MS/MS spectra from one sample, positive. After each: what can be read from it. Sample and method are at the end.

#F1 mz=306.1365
55.018 237 C3H3O+
55.055 122 C4H7+
76.022 542 C2H6NS+
81.070 93 C6H9+
84.045 140 C4H6NO+
88.039 71 C3H6NO2+
97.101 200 C7H13+
102.055 72 C4H8NO2+
107.086 70 C8H11+ loss of C5H13NO5S
118.032 930 C4H8NOS+ loss of C9H16O4
125.096 999 C8H13O+ loss of C5H11NO4S
130.050 186 C5H8NO3+ loss of C8H16O2S
146.027 758 C5H8NO2S+ loss of C8H16O3
180.102 425 C10H14NO2+ loss of C3H10O3S
181.105 92
200.110 624 C10H18NOS+ loss of C3H6O4
218.121 120 C10H20NO2S+ loss of C3H4O3
224.111 176 C12H18NOS+ loss of CH6O4
242.121 157 C12H20NO2S+ loss of CH2O2 + H2O
246.116 88 C11H20NO3S+ loss of C2H4O2
247.100 109 C11H19O4S+ loss of C2H5NO
260.131 232 C12H22NO3S+ loss of CH2O2
Assignment: Ion C13H24NO5S+, likely [M+H]+ of C13H23NO5S; structure open. Observed at 201 s.

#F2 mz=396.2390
60.081 214 C3H10N+
79.054 73 C6H7+
81.070 87 C6H9+
85.029 750 C4H5O2+
93.070 101 C7H9+
95.086 92 C7H11+
105.070 110 C8H9+
107.049 90 C7H7O+
119.086 71 C9H11+
121.065 161 C8H9O+
133.065 163 C9H9O+
133.101 144 C10H13+
147.117 112 C11H15+
157.101 76 C12H13+
171.117 126 C13H15+
175.112 70 C12H15O+
199.112 96 C14H15O+ loss of C7H19NO5
201.164 89 C15H21+ loss of C6H13NO6
217.123 132 C14H17O2+ loss of C7H17NO4
221.116 69
350.244 102
396.240 999 C21H34NO6+ precursor
Assignment: Lipid: CAR 14:4;O2 (C21H33NO6, [M+H]+). Observed at 200 s.

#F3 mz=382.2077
57.070 30
69.070 165 C5H9+
71.050 30
81.070 77 C6H9+
83.086 41 C6H11+
85.029 78 C4H5O2+
93.070 64 C7H9+
95.086 97 C7H11+
97.065 98 C6H9O+
107.086 67 C8H11+
109.101 56 C8H13+
111.080 33
111.117 77 C8H15+
114.066 28
115.076 34
135.117 355 C10H15+
153.128 999 C10H17O+
154.131 34
171.138 981 C10H19O2+
172.141 37
181.086 75 C10H13O3+
189.148 30
Assignment: Ion C16H32NO9+, likely [M+NH4]+ of C16H28O9; structure open. Observed at 196 s.

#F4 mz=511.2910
81.070 245 C6H9+
95.086 130 C7H11+
109.101 110 C8H13+
133.101 202 C10H13+
135.117 119 C10H15+
141.018 526 C6H5O4+
145.101 143 C11H13+
147.117 165 C11H15+
149.133 126 C11H17+
151.112 135 C10H15O+
157.101 150 C12H13+
159.117 204 C12H15+
161.133 134 C12H17+
173.133 124 C13H17+
185.133 123 C14H17+
199.148 144 C15H19+
211.148 108 C16H19+
255.211 245 C19H27+
273.221 110 C19H29O+
281.226 999 C21H29+
299.236 990 C21H31O+
317.247 227 C21H33O2+ loss of C6H10O7
Assignment: Ion C27H43O9+, likely [M+H]+ of C27H42O9; structure open. Observed at 222 s.

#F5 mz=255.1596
67.053 190 C5H7+ loss of C9H16O4
81.069 372
93.069 243
95.084 346
107.048 151
107.084 194
109.100 165
119.086 159 C9H11+ loss of C5H12O4
121.065 297 C8H9O+ loss of C6H14O3
123.080 190 C8H11O+ loss of C6H12O3
131.086 182 C10H11+ loss of C4H12O4
135.080 190 C9H11O+ loss of C5H12O3
149.133 157 C11H17+ loss of C3H6O4
159.117 158 C12H15+ loss of C2H8O4
173.133 546 C13H17+ loss of CH6O4
183.117 198 C14H15+ loss of H8O4
191.143 185
195.102 275
201.127 520 C14H17O+ loss of 3 H2O
219.138 999 C14H19O2+ loss of 2 H2O
237.149 252 C14H21O3+ loss of H2O
255.160 204 C14H23O4+ precursor
Assignment: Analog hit: FA 18:2;O3 | [M+H-H2O]+ | delta -56.0626 | -C4H8. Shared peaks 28, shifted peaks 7. Ion formula C14H23O4+. The scaffold is a hypothesis. Observed at 217 s.

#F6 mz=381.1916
67.055 603 C5H7+
81.070 823 C6H9+
85.029 623
93.070 751 C7H9+
95.086 748 C7H11+
105.070 639 C8H9+
107.086 782 C8H11+
109.101 496
119.086 919 C9H11+
121.101 652 C9H13+
131.086 654 C10H11+
133.101 876 C10H13+
145.101 672 C11H13+
147.081 999 C10H11O+
157.102 594 C12H13+
159.117 528 C12H15+
173.096 479 C12H13O+
175.112 487 C12H15O+
187.112 519 C13H15O+ loss of C7H14O6
265.155 492
345.171 577 C20H25O5+ loss of 2 H2O
363.181 501 C20H27O6+ loss of H2O
Assignment: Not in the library, but it fragments like Damsin (C=C1C(=O)OC2C1CCC(C)C1CCC(=O)C12C) offset by +132.0423 = +C5H8O4. 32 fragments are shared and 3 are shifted. Ion C20H29O7+, neutral C20H28O7. Treat the relationship as a lead only. Observed at 217 s.

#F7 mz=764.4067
85.029 25
91.039 22
141.018 27
145.050 22
145.101 20
159.117 30
163.060 23
199.148 23
213.164 47 C16H21+
227.144 22
241.195 20
245.154 46 C16H21O2+
319.242 41 C24H31+
337.253 66 C24H33O+
355.264 999 C24H35O2+
356.267 101
373.274 553 C24H37O3+
374.278 50
391.285 26
Assignment: Ion C36H62NO16+, likely [M+NH4]+ of C36H58O16; structure open. Observed at 216 s.
Structure candidates for C36H58O16 [M+NH4]+, most likely first: CC(CCC(=O)O)C1CCC2C3C(O)CC4CC(OC5OC(C(=O)O)C(O)C(OC6OC(CO)C(O)C(O)C6O)C5O)CCC4(C)C3CC(O)C12C (in silico), p=0.06; CC(CCC(=O)O)C1CCC2C3C(O)CC4CC(OC5OC(C(=O)O)C(OC6OC(CO)C(O)C(O)C6O)C(O)C5O)CCC4(C)C3CC(O)C12C (in silico), p=0.05; other, p=0.89

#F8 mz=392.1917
57.070 29
71.086 21
81.070 22
95.086 41 C7H11+
107.086 31
109.101 21
111.044 208 C6H7O2+
125.060 42 C7H9O2+
135.081 25
135.117 79 C10H15+
137.133 22
145.101 53 C11H13+
149.023 113 C8H5O3+
153.128 31
163.112 113 C11H15O+
181.122 999 C11H17O2+
182.126 51
199.133 79 C11H19O3+ loss of C6H11NO6
Assignment: Ion C17H30NO9+, likely [M+NH4]+ of C17H26O9; structure open. Observed at 199 s.

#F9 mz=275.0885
67.055 135 C5H7+
69.070 483 C5H9+
76.040 222
81.070 250 C6H9+ loss of C7H7NaO5
93.070 183 C7H9+ loss of C6H7NaO5
95.086 281 C7H11+ loss of C6H5NaO5
97.065 129 C6H9O+ loss of C7H7NaO4
98.975 138
105.070 210 C8H9+ loss of C5H7NaO5
107.086 210 C8H11+ loss of C5H5NaO5
109.101 161 C8H13+ loss of C5H3NaO5
119.086 153 C9H11+ loss of C4H5NaO5
121.101 143 C9H13+ loss of C4H3NaO5
122.027 132
130.050 321
133.065 147 C9H9O+ loss of C4H7NaO4
133.101 203 C10H13+ loss of C3H3NaO5
135.117 269 C10H15+ loss of C3HNaO5
147.117 139 C11H15+ loss of C2HNaO5
161.133 130
186.065 314 C10H11NaO2+•
275.089 999 C13H16NaO5+ precursor
Assignment: Ion C13H16NaO5+, likely [M+Na]+ of C13H16O5; structure open. Observed at 201 s.
Structure candidates for C13H16O5 [M+Na]+, most likely first: (2-methoxy-4-prop-2-enylphenyl) 2,3-dihydroxypropanoate, C=CCc1ccc(OC(=O)C(O)CO)c(OC)c1, p=0.13; other, p=0.87

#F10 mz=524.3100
67.055 152 C5H7+
81.070 234 C6H9+
83.086 74 C6H11+
93.070 147 C7H9+
95.086 101 C7H11+
107.086 91 C8H11+
109.101 80 C8H13+
111.081 109 C7H11O+
121.101 80 C9H13+
133.101 131 C10H13+
135.117 115 C10H15+
141.018 328 C6H5O4+
149.133 380 C11H17+
151.112 70 C10H15O+
159.029 103 C6H7O5+
159.117 177 C12H15+
173.118 184 C9H17O3+
177.127 128 C12H17O+
195.138 999 C12H19O2+
213.149 568 C12H21O3+
277.216 346 C18H29O2+
295.227 234 C18H31O3+
Assignment: Ion C24H46NO11+, likely [M+NH4]+ of C24H42O11; structure open. Observed at 209 s.

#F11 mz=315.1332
81.070 46 C6H9+
93.070 40 C7H9+
95.086 40
107.086 32
134.060 43 C8H8NO+ loss of C9H11NO3
145.101 34
152.071 54 C8H10NO2+ loss of C9H9NO2
159.081 49 C11H11O+ loss of C6H8N2O3
161.133 33
190.986 39
199.124 46 C13H15N2+ loss of C4H4O4
227.118 999 C14H15N2O+ loss of C3H4O3
228.122 68
241.134 47 C15H17N2O+ loss of C2H2O3
253.134 137 C16H17N2O+ loss of CH2O3
255.113 504 C15H15N2O2+ loss of C2H4O2
256.116 34
269.128 448 C16H17N2O2+ loss of CH2O2
287.139 497 C16H19N2O3+ loss of CO
288.142 39
297.123 296 C17H17N2O3+ loss of H2O
315.134 94 C17H19N2O4+ precursor
Assignment: Ion C17H19N2O4+, likely [M+H]+ of C17H18N2O4; structure open. Observed at 195 s.
Structure candidates for C17H18N2O4 [M+H]+, most likely first: C=CC1=C(C)C(=O)NC1=Cc1[nH]c(C=O)c(CCC(=O)O)c1C, p=0.27; C=CC1=C(C)C(=Cc2[nH]c(C=O)c(CCC(=O)O)c2C)NC1=O, p=0.06; other, p=0.67

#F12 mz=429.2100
69.070 81 C5H9+
81.070 125 C6H9+
93.070 105 C7H9+
95.086 158 C7H11+
107.086 122 C8H11+
109.101 80 C8H13+
115.075 135 C6H11O2+
119.086 149 C9H11+
121.101 133 C9H13+
133.101 274 C10H13+
135.117 175 C10H15+
147.117 125 C11H15+
149.133 264 C11H17+
173.133 382 C13H17+
175.148 151 C13H19+
189.164 290 C14H21+
193.122 105 C12H17O2+
199.148 79 C15H19+
217.159 380 C15H21O+
235.169 999 C15H23O2+ loss of C6H10O7
249.185 316 C16H25O2+ loss of C5H8O7
253.180 161 C15H25O3+ loss of C6H8O6
Assignment: Ion C21H33O9+, likely [M+H]+ of C21H32O9; structure open. Observed at 219 s.

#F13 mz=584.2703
81.034 44 C5H5O+
151.075 999 C9H11O2+
153.091 77 C9H13O2+
165.091 299 C10H13O2+
177.091 408 C11H13O2+
179.107 106 C11H15O2+
189.091 181 C12H13O2+
191.107 277 C12H15O2+
201.091 85 C13H13O2+
203.107 877 C13H15O2+
204.111 41
215.107 78 C14H15O2+
217.122 98 C14H17O2+
221.117 283 C13H17O3+
355.191 792 C22H27O4+
355.263 62 C24H35O2+
356.194 60
365.175 131
367.191 141
373.201 453 C22H29O5+
379.191 44
397.201 62
Assignment: Ion C28H42NO12+, likely [M+NH4]+ of C28H38O12; structure open. Observed at 219 s.

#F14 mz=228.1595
55.055 35 C4H7+ loss of C8H15NO3
60.045 171 C2H6NO+ loss of C10H16O2
67.055 188 C5H7+ loss of C7H15NO3
69.070 46 C5H9+ loss of C7H13NO3
70.066 25 C4H8N+ loss of C8H14O3
81.070 444 C6H9+ loss of C6H13NO3
83.086 30 C6H11+ loss of C6H11NO3
93.070 29 C7H9+ loss of C5H13NO3
95.085 23 C7H11+ loss of C5H11NO3
109.065 23
109.101 29
123.117 547 C9H15+ loss of C3H7NO3
133.101 27
135.117 37
140.143 999 C9H18N+ loss of C3H4O3
141.147 23
147.117 27
151.112 57
167.071 53
182.154 333 C11H20NO+ loss of CH2O2
186.149 401 C10H20NO2+ loss of C2H2O
228.161 31 C12H22NO3+ precursor
Assignment: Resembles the [M+H]+ spectrum of 1-acetamido-4-methylcyclohexane-1-carboxylic acid (CC(=O)NC1(C(=O)O)CCC(C)CC1, m/z 200.1281); the precursor differs by +C2H4. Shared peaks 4, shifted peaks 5. That gives C12H21NO3 ([M+H]+). The link is tentative. Observed at 225 s.

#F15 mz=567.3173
81.070 102 C6H9+
85.029 108 C4H5O2+
107.086 125 C8H11+
121.101 82 C9H13+
133.101 94 C10H13+
141.018 129 C6H5O4+
145.101 98 C11H13+
147.117 101 C11H15+
159.117 162 C12H15+
199.148 118 C15H19+
209.133 136 C16H17+
211.149 119 C16H19+
213.164 131 C16H21+
227.144 95 C16H19O+
319.242 256
335.237 105
337.252 358 C24H33O+
355.264 258 C24H35O2+
495.275 174 C30H39O6+ loss of H8O4
513.285 999 C30H41O7+ loss of 3 H2O
514.288 110
531.296 311 C30H43O8+ loss of 2 H2O
Assignment: Ion C30H47O10+, likely [M+H]+ of C30H46O10; structure open. Likely class: Steroids and steroid derivatives. Observed at 225 s.

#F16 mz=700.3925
81.070 42 C6H9+
84.045 83 C4H6NO+
95.086 45 C7H11+
98.060 44 C5H8NO+
109.101 31
121.101 31
126.055 445 C6H8NO2+
135.117 71 C10H15+
138.055 936 C7H8NO2+
144.066 180 C6H10NO3+
149.133 39
161.133 30
168.066 390 C8H10NO3+
175.148 35
181.086 34
186.076 383 C8H12NO4+
189.164 45 C14H21+
203.180 37
204.087 999 C8H14NO5+
205.090 37
222.098 66 C8H16NO6+
285.257 169 C21H33+
Assignment: Composition C35H58NO13+; not identified further. Observed at 206 s.

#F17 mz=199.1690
55.055 500 C4H7+ loss of C8H16O2
57.070 345 C4H9+ loss of C8H14O2
67.055 151 C5H7+ loss of C7H16O2
69.070 550 C5H9+ loss of C7H14O2
71.086 191 C5H11+ loss of C7H12O2
74.097 214
79.054 123 C6H7+ loss of C6H16O2
81.070 529 C6H9+ loss of C6H14O2
83.086 960 C6H11+ loss of C6H12O2
93.070 359 C7H9+ loss of C5H14O2
95.086 359 C7H11+ loss of C5H12O2
97.065 306 C6H9O+ loss of C6H14O
97.101 652 C7H13+ loss of C5H10O2
107.086 636 C8H11+ loss of C4H12O2
109.101 141 C8H13+ loss of C4H10O2
111.081 254 C7H11O+ loss of C5H12O
121.101 430 C9H13+ loss of C3H10O2
123.117 117 C9H15+ loss of C3H8O2
125.096 210 C8H13O+ loss of C4H10O
135.117 165 C10H15+ loss of C2H8O2
163.148 999 C12H19+ loss of 2 H2O
181.159 296 C12H21O+ loss of H2O
Assignment: Composition C12H23O2+; not identified further. Observed at 226 s.
Structure candidates, most likely first: 5-Dodecanolide, CCCCCCCC1CCCC(=O)O1 as [M+H]+, p=0.30; 3-hydroxylauric acid, CCCCCCCCCC(O)CC(=O)O as [M+H-H2O]+, p=0.03; other, p=0.67

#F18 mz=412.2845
76.040 999 C2H6NO2+
81.070 774 C6H9+
93.070 537 C7H9+
105.070 293 C8H9+
107.086 494 C8H11+
121.101 302 C9H13+
131.049 477
133.101 310 C10H13+
145.101 321 C11H13+
147.117 349 C11H15+
158.081 343 C7H12NO3+
159.117 500 C12H15+
161.133 329 C12H17+
163.075 309
179.143 926
199.148 416 C15H19+
209.133 635 C16H17+
213.164 385 C16H21+ loss of C10H17NO3
227.143 493 C16H19O+ loss of C10H19NO2
319.242 849 C24H31+ loss of C2H7NO3
337.253 955 C24H33O+ loss of C2H5NO2
412.285 923 C26H38NO3+ precursor
Assignment: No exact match. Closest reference: Glycoursodeoxycholic acid, CC(CCC(=O)NCC(=O)O)C1CCC2C3C(O)CC4CC(O)CCC4(C)C3CCC12C ([M+H-2H2O]+ 414.3003), shifted by -2.0157 (-H2). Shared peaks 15, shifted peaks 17. That gives C26H38NO3+. The formula is firmer than the structure. Observed at 225 s.

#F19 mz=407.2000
81.070 108 C6H9+
84.081 766 C5H10N+
95.086 286 C7H11+
119.086 72 C9H11+
123.081 999 C8H11O+
129.102 243 C6H13N2O+
130.086 77 C6H12NO2+
135.117 195 C10H15+
153.127 80 C10H17O+
161.133 242 C12H17+
165.091 271 C10H13O2+
171.084 572 C9H15OS+
179.143 253 C12H19O+
189.124 257 C8H17N2O3+
195.138 80 C12H19O2+
197.154 74 C12H21O2+
206.154 84 C13H20NO+
219.087 898 C10H19OS2+ loss of C8H16N2O3
254.157 409 C14H24NOS+ loss of C4H11NO3S
302.160 120 C15H28NOS2+ loss of C3H7NO3
359.200 266 C17H31N2O4S+ loss of CH4S
407.203 109 C18H35N2O4S2+ precursor
Assignment: Ion C18H35N2O4S2+, likely [M+H]+ of C18H34N2O4S2; structure open. Likely class: Carboxylic acids and derivatives. Observed at 214 s.
Structure candidates for C18H34N2O4S2 [M+H]+, most likely first: CSCCC(CCCCC(=O)NCCCCC(NC(C)=O)C(=O)O)SC (in silico), p=0.12; other, p=0.88

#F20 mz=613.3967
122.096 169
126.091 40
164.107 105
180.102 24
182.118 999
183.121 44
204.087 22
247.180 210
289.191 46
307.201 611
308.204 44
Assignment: No annotation. Observed at 211 s.

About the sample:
Species: Homo sapiens
Instrument: Q Exactive
Sample: material: urine; extract: methanol; clinical group: healthy; method: C18 positive ESI, Q Exactive
Dataset: Amerindians UrbanizationGradient
